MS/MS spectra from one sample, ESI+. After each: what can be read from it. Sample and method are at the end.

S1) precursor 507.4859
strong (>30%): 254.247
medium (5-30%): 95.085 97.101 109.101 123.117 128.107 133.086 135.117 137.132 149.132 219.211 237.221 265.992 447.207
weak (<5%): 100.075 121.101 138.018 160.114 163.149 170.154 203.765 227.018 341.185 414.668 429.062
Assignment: Ion formula C32H63N2O2+; adduct and structure open. (p = 0.91). RT = 1245 s.
Peaks:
  m/z 254.247 C16H32NO+
  m/z 237.221 C16H29O+
  m/z 219.211 C16H27+
  m/z 149.132 C11H17+
  m/z 137.132 C10H17+
  m/z 135.117 C10H15+
  m/z 128.107 C7H14NO+
  m/z 123.117 C9H15+
  m/z 121.101 C9H13+
  m/z 109.101 C8H13+
  m/z 100.075 C5H10NO+
  m/z 97.101 C7H13+
  m/z 95.085 C7H11+

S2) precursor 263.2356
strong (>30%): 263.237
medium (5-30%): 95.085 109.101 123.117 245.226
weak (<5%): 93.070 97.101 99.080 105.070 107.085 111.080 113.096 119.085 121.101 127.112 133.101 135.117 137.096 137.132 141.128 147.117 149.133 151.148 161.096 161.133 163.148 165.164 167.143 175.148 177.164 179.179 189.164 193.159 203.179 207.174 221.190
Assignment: Ion formula C18H31O+; adduct and structure open. Class: Fatty Acyls. (p = 1.00). RT = 1263 s.
Peaks:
  m/z 263.237 C18H31O+ (precursor)
  m/z 245.226 C18H29+
  m/z 207.174 C14H23O+
  m/z 203.179 C15H23+
  m/z 189.164 C14H21+
  m/z 179.179 C13H23+
  m/z 177.164 C13H21+
  m/z 175.148 C13H19+
  m/z 165.164 C12H21+
  m/z 163.148 C12H19+
  m/z 161.133 C12H17+
  m/z 151.148 C11H19+
  m/z 149.133 C11H17+
  m/z 147.117 C11H15+
  m/z 137.132 C10H17+
  m/z 135.117 C10H15+
  m/z 133.101 C10H13+
  m/z 123.117 C9H15+
  m/z 121.101 C9H13+
  m/z 119.085 C9H11+
  m/z 113.096 C7H13O+
  m/z 109.101 C8H13+
  m/z 107.085 C8H11+
  m/z 105.070 C8H9+
  m/z 99.080 C6H11O+
  m/z 97.101 C7H13+
  m/z 95.085 C7H11+
  m/z 93.070 C7H9+

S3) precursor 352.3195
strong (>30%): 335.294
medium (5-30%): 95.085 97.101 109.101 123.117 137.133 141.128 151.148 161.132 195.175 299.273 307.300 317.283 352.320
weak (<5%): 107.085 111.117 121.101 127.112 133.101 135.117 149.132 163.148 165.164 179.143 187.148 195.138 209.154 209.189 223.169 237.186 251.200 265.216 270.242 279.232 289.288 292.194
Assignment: Ion formula C22H42NO2+; adduct and structure open. (p = 0.99). RT = 1265 s.
Peaks:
  m/z 352.320 C22H42NO2+ (precursor)
  m/z 335.294 C22H39O2+
  m/z 317.283 C22H37O+
  m/z 307.300 C21H39O+
  m/z 299.273 C22H35+
  m/z 251.200 C16H27O2+
  m/z 195.175 C13H23O+
  m/z 161.132 C12H17+
  m/z 151.148 C11H19+
  m/z 141.128 C9H17O+
  m/z 137.133 C10H17+
  m/z 135.117 C10H15+
  m/z 123.117 C9H15+
  m/z 121.101 C9H13+
  m/z 109.101 C8H13+
  m/z 97.101 C7H13+
  m/z 95.085 C7H11+

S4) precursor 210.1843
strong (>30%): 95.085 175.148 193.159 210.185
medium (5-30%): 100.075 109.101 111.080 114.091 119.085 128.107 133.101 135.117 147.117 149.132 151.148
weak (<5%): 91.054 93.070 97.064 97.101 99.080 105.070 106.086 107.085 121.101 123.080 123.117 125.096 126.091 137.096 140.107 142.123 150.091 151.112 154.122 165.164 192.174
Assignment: Ion formula C13H24NO+; adduct and structure open. (p = 0.99). RT = 1284 s.
Peaks:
  m/z 210.185 C13H24NO+ (precursor)
  m/z 193.159 C13H21O+
  m/z 175.148 C13H19+
  m/z 151.148 C11H19+
  m/z 149.132 C11H17+
  m/z 147.117 C11H15+
  m/z 137.096 C9H13O+
  m/z 135.117 C10H15+
  m/z 133.101 C10H13+
  m/z 128.107 C7H14NO+
  m/z 121.101 C9H13+
  m/z 114.091 C6H12NO+
  m/z 111.080 C7H11O+
  m/z 109.101 C8H13+
  m/z 107.085 C8H11+
  m/z 105.070 C8H9+
  m/z 100.075 C5H10NO+
  m/z 97.101 C7H13+
  m/z 97.064 C6H9O+
  m/z 95.085 C7H11+
  m/z 93.070 C7H9+

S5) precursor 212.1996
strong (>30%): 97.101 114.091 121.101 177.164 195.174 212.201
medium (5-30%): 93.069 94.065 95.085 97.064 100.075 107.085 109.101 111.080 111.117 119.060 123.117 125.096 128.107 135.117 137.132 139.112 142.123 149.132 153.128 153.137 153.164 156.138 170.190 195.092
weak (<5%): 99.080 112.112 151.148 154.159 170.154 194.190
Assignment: Ion formula C13H26NO+; adduct and structure open. (p = 0.99). RT = 1287 s.
Peaks:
  m/z 212.201 C13H26NO+ (precursor)
  m/z 195.174 C13H23O+
  m/z 194.190 C13H24N+
  m/z 177.164 C13H21+
  m/z 170.190 C11H24N+
  m/z 156.138 C9H18NO+
  m/z 153.164 C11H21+
  m/z 153.128 C10H17O+
  m/z 149.132 C11H17+
  m/z 142.123 C8H16NO+
  m/z 139.112 C9H15O+
  m/z 137.132 C10H17+
  m/z 135.117 C10H15+
  m/z 128.107 C7H14NO+
  m/z 125.096 C8H13O+
  m/z 123.117 C9H15+
  m/z 114.091 C6H12NO+
  m/z 111.117 C8H15+
  m/z 111.080 C7H11O+
  m/z 109.101 C8H13+
  m/z 107.085 C8H11+
  m/z 100.075 C5H10NO+
  m/z 97.101 C7H13+
  m/z 97.064 C6H9O+
  m/z 95.085 C7H11+
  m/z 94.065 C6H8N+
  m/z 93.069 C7H9+

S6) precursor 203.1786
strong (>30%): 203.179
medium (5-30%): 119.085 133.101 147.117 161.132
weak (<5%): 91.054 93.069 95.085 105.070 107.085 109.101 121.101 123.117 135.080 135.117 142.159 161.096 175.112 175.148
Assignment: Ion formula C15H23+; adduct and structure open. (p = 1.00). RT = 1302 s.
Peaks:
  m/z 203.179 C15H23+ (precursor)
  m/z 175.148 C13H19+
  m/z 161.132 C12H17+
  m/z 147.117 C11H15+
  m/z 135.117 C10H15+
  m/z 133.101 C10H13+
  m/z 123.117 C9H15+
  m/z 121.101 C9H13+
  m/z 119.085 C9H11+
  m/z 109.101 C8H13+
  m/z 107.085 C8H11+
  m/z 105.070 C8H9+
  m/z 95.085 C7H11+
  m/z 93.069 C7H9+
  m/z 91.054 C7H7+

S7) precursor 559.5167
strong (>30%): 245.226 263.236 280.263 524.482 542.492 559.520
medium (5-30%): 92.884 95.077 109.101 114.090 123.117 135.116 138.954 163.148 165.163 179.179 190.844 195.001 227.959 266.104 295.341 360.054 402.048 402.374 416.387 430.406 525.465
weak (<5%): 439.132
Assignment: Best ion formula, uncertain: C36H67N2O2+. (p = 0.86). RT = 1335 s.
Peaks:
  m/z 559.520 C36H67N2O2+ (precursor)
  m/z 542.492 C36H64NO2+
  m/z 524.482 C36H62NO+
  m/z 430.406 C29H52NO+
  m/z 402.374 C27H48NO+
  m/z 280.263 C18H34NO+
  m/z 263.236 C18H31O+
  m/z 245.226 C18H29+
  m/z 179.179 C13H23+
  m/z 165.163 C12H21+
  m/z 163.148 C12H19+
  m/z 135.116 C10H15+
  m/z 123.117 C9H15+
  m/z 109.101 C8H13+

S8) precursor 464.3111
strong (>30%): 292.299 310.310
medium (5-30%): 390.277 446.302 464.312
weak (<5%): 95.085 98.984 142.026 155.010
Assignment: [M+H]+ of LPE O-18:2, C23H46NO6P. (p = 0.95). RT = 1336 s.
Peaks:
  m/z 464.312 C23H47NO6P+ (precursor)
  m/z 446.302 C23H45NO5P+
  m/z 390.277 C20H41NO4P+
  m/z 310.310 C20H40NO+
  m/z 292.299 C20H38N+
  m/z 155.010 C3H8O5P+

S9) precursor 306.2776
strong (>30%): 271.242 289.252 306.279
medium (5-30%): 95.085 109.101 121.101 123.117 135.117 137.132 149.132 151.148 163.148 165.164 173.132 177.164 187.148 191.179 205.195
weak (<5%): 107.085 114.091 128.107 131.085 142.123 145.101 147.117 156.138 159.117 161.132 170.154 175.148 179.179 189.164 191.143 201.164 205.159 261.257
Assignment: Ion formula C20H36NO+; adduct and structure open. (p = 1.00). RT = 1378 s.
Peaks:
  m/z 306.279 C20H36NO+ (precursor)
  m/z 289.252 C20H33O+
  m/z 271.242 C20H31+
  m/z 261.257 C19H33+
  m/z 205.195 C15H25+
  m/z 191.179 C14H23+
  m/z 189.164 C14H21+
  m/z 177.164 C13H21+
  m/z 175.148 C13H19+
  m/z 165.164 C12H21+
  m/z 163.148 C12H19+
  m/z 151.148 C11H19+
  m/z 149.132 C11H17+
  m/z 137.132 C10H17+
  m/z 135.117 C10H15+
  m/z 123.117 C9H15+
  m/z 121.101 C9H13+
  m/z 109.101 C8H13+
  m/z 107.085 C8H11+
  m/z 95.085 C7H11+

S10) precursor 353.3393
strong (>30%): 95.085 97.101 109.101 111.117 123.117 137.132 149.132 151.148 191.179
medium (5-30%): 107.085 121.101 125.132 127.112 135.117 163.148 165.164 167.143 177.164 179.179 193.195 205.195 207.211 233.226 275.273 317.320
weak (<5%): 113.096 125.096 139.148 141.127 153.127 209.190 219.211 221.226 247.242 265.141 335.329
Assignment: Ion C23H45O2+, likely [M+H]+ of C23H44O2; structure open. (p = 0.93). RT = 1425 s.
Peaks:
  m/z 317.320 C23H41+
  m/z 275.273 C20H35+
  m/z 207.211 C15H27+
  m/z 193.195 C14H25+
  m/z 191.179 C14H23+
  m/z 179.179 C13H23+
  m/z 177.164 C13H21+
  m/z 167.143 C11H19O+
  m/z 165.164 C12H21+
  m/z 163.148 C12H19+
  m/z 151.148 C11H19+
  m/z 149.132 C11H17+
  m/z 137.132 C10H17+
  m/z 135.117 C10H15+
  m/z 127.112 C8H15O+
  m/z 125.132 C9H17+
  m/z 123.117 C9H15+
  m/z 121.101 C9H13+
  m/z 111.117 C8H15+
  m/z 109.101 C8H13+
  m/z 107.085 C8H11+
  m/z 97.101 C7H13+
  m/z 95.085 C7H11+

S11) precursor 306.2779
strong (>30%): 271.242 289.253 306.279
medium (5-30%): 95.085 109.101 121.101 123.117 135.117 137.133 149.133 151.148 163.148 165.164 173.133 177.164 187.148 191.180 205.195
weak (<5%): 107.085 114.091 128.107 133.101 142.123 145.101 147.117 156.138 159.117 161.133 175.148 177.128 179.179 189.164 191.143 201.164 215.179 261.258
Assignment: Ion formula C20H36NO+; adduct and structure open. (p = 1.00). RT = 1444 s.
Peaks:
  m/z 306.279 C20H36NO+ (precursor)
  m/z 289.253 C20H33O+
  m/z 271.242 C20H31+
  m/z 261.258 C19H33+
  m/z 205.195 C15H25+
  m/z 191.180 C14H23+
  m/z 189.164 C14H21+
  m/z 177.164 C13H21+
  m/z 175.148 C13H19+
  m/z 165.164 C12H21+
  m/z 163.148 C12H19+
  m/z 151.148 C11H19+
  m/z 149.133 C11H17+
  m/z 137.133 C10H17+
  m/z 135.117 C10H15+
  m/z 128.107 C7H14NO+
  m/z 123.117 C9H15+
  m/z 121.101 C9H13+
  m/z 114.091 C6H12NO+
  m/z 109.101 C8H13+
  m/z 95.085 C7H11+

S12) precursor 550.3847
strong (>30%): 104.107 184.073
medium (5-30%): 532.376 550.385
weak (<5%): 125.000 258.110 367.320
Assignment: [M+H]+ of LPC 20:1, C28H56NO7P (rule-based lipid annotation). RT = 1450 s.
Peaks:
  m/z 550.385 C28H57NO7P+ (precursor)
  m/z 532.376 C28H55NO6P+
  m/z 184.073 C5H15NO4P+
  m/z 104.107 C5H14NO+

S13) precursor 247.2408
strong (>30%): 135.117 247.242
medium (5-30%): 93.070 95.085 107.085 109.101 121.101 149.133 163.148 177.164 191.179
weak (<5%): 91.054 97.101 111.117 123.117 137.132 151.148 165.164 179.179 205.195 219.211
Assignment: Ion formula C18H31+; adduct and structure open. (p = 1.00). RT = 1457 s.
Peaks:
  m/z 247.242 C18H31+ (precursor)
  m/z 205.195 C15H25+
  m/z 191.179 C14H23+
  m/z 179.179 C13H23+
  m/z 177.164 C13H21+
  m/z 165.164 C12H21+
  m/z 163.148 C12H19+
  m/z 151.148 C11H19+
  m/z 149.133 C11H17+
  m/z 137.132 C10H17+
  m/z 135.117 C10H15+
  m/z 123.117 C9H15+
  m/z 121.101 C9H13+
  m/z 109.101 C8H13+
  m/z 107.085 C8H11+
  m/z 97.101 C7H13+
  m/z 95.085 C7H11+
  m/z 93.070 C7H9+

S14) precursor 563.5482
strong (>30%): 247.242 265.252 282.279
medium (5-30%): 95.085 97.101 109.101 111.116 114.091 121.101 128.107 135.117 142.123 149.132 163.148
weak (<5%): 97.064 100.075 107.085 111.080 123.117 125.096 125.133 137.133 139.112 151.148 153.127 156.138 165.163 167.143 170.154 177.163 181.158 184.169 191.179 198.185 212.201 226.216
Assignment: Ion formula C36H71N2O2+; adduct and structure open. Class: Fatty Acyls. (p = 1.00). RT = 1458 s.
Peaks:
  m/z 282.279 C18H36NO+
  m/z 265.252 C18H33O+
  m/z 247.242 C18H31+
  m/z 177.163 C13H21+
  m/z 170.154 C10H20NO+
  m/z 163.148 C12H19+
  m/z 149.132 C11H17+
  m/z 142.123 C8H16NO+
  m/z 135.117 C10H15+
  m/z 128.107 C7H14NO+
  m/z 121.101 C9H13+
  m/z 114.091 C6H12NO+
  m/z 111.116 C8H15+
  m/z 109.101 C8H13+
  m/z 100.075 C5H10NO+
  m/z 97.101 C7H13+
  m/z 95.085 C7H11+

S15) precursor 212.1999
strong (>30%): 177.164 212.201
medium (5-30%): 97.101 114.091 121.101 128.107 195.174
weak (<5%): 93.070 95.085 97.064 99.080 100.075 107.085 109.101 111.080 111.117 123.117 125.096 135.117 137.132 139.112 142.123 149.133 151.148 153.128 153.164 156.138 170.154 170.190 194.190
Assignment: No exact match. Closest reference: delta-Tridecalactone, CCCCCCCCC1CCCC(=O)O1 ([M+H]+ 213.1849), shifted by -0.9840 (+HN -O). That gives C13H25NO ([M+H]+). Suggests O replaced by NH (such as acid to amide). The link is tentative. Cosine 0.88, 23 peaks. RT = 1469 s.
Peaks:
  m/z 212.201 C13H26NO+ (precursor)
  m/z 195.174 C13H23O+
  m/z 194.190 C13H24N+
  m/z 177.164 C13H21+
  m/z 170.154 C10H20NO+
  m/z 156.138 C9H18NO+
  m/z 153.128 C10H17O+
  m/z 151.148 C11H19+
  m/z 149.133 C11H17+
  m/z 142.123 C8H16NO+
  m/z 139.112 C9H15O+
  m/z 137.132 C10H17+
  m/z 135.117 C10H15+
  m/z 128.107 C7H14NO+
  m/z 125.096 C8H13O+
  m/z 123.117 C9H15+
  m/z 114.091 C6H12NO+
  m/z 111.117 C8H15+
  m/z 109.101 C8H13+
  m/z 107.085 C8H11+
  m/z 100.075 C5H10NO+
  m/z 99.080 C6H11O+
  m/z 97.101 C7H13+
  m/z 95.085 C7H11+

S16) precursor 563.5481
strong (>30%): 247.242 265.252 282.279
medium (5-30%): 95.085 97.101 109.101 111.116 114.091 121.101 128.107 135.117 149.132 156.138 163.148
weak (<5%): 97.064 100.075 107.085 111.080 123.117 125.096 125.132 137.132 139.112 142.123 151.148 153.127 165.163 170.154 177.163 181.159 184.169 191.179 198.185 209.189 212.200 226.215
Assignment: Ion formula C36H71N2O2+; adduct and structure open. Class: Fatty Acyls. (p = 1.00). RT = 1515 s.
Peaks:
  m/z 282.279 C18H36NO+
  m/z 265.252 C18H33O+
  m/z 247.242 C18H31+
  m/z 177.163 C13H21+
  m/z 163.148 C12H19+
  m/z 156.138 C9H18NO+
  m/z 149.132 C11H17+
  m/z 142.123 C8H16NO+
  m/z 135.117 C10H15+
  m/z 128.107 C7H14NO+
  m/z 121.101 C9H13+
  m/z 114.091 C6H12NO+
  m/z 111.116 C8H15+
  m/z 109.101 C8H13+
  m/z 100.075 C5H10NO+
  m/z 97.101 C7H13+
  m/z 95.085 C7H11+

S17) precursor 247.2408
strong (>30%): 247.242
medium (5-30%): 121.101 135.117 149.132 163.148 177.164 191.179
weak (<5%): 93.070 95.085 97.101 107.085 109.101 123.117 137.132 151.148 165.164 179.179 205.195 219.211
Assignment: Ion formula C18H31+; adduct and structure open. (p = 1.00). RT = 1515 s.
Peaks:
  m/z 247.242 C18H31+ (precursor)
  m/z 205.195 C15H25+
  m/z 191.179 C14H23+
  m/z 179.179 C13H23+
  m/z 177.164 C13H21+
  m/z 165.164 C12H21+
  m/z 163.148 C12H19+
  m/z 151.148 C11H19+
  m/z 149.132 C11H17+
  m/z 137.132 C10H17+
  m/z 135.117 C10H15+
  m/z 123.117 C9H15+
  m/z 121.101 C9H13+
  m/z 109.101 C8H13+
  m/z 107.085 C8H11+
  m/z 97.101 C7H13+
  m/z 95.085 C7H11+
  m/z 93.070 C7H9+

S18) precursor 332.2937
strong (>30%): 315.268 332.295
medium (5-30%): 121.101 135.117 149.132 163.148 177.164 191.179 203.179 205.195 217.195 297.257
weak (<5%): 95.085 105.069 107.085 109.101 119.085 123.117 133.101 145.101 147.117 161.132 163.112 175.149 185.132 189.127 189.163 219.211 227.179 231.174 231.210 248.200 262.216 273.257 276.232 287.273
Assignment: Ion formula C22H38NO+; adduct and structure open. Class: Fatty Acyls. (p = 1.00). RT = 1554 s.
Peaks:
  m/z 332.295 C22H38NO+ (precursor)
  m/z 315.268 C22H35O+
  m/z 297.257 C22H33+
  m/z 287.273 C21H35+
  m/z 276.232 C18H30NO+
  m/z 262.216 C17H28NO+
  m/z 248.200 C16H26NO+
  m/z 231.210 C17H27+
  m/z 219.211 C16H27+
  m/z 217.195 C16H25+
  m/z 205.195 C15H25+
  m/z 203.179 C15H23+
  m/z 191.179 C14H23+
  m/z 189.163 C14H21+
  m/z 177.164 C13H21+
  m/z 175.149 C13H19+
  m/z 163.148 C12H19+
  m/z 161.132 C12H17+
  m/z 149.132 C11H17+
  m/z 147.117 C11H15+
  m/z 135.117 C10H15+
  m/z 133.101 C10H13+
  m/z 121.101 C9H13+
  m/z 119.085 C9H11+
  m/z 109.101 C8H13+
  m/z 107.085 C8H11+
  m/z 105.069 C8H9+
  m/z 95.085 C7H11+

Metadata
Organism: Homo sapiens
Instrument: LTQ Orbitrap Velos
Preparation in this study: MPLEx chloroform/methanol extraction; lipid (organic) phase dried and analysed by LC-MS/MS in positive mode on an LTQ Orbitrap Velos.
Material: Calu-3 2B4 cells
Method: lipidomics, positive mode
Treatment: MERS-CoV delta16 mutant infection
Time: 12 hours
Data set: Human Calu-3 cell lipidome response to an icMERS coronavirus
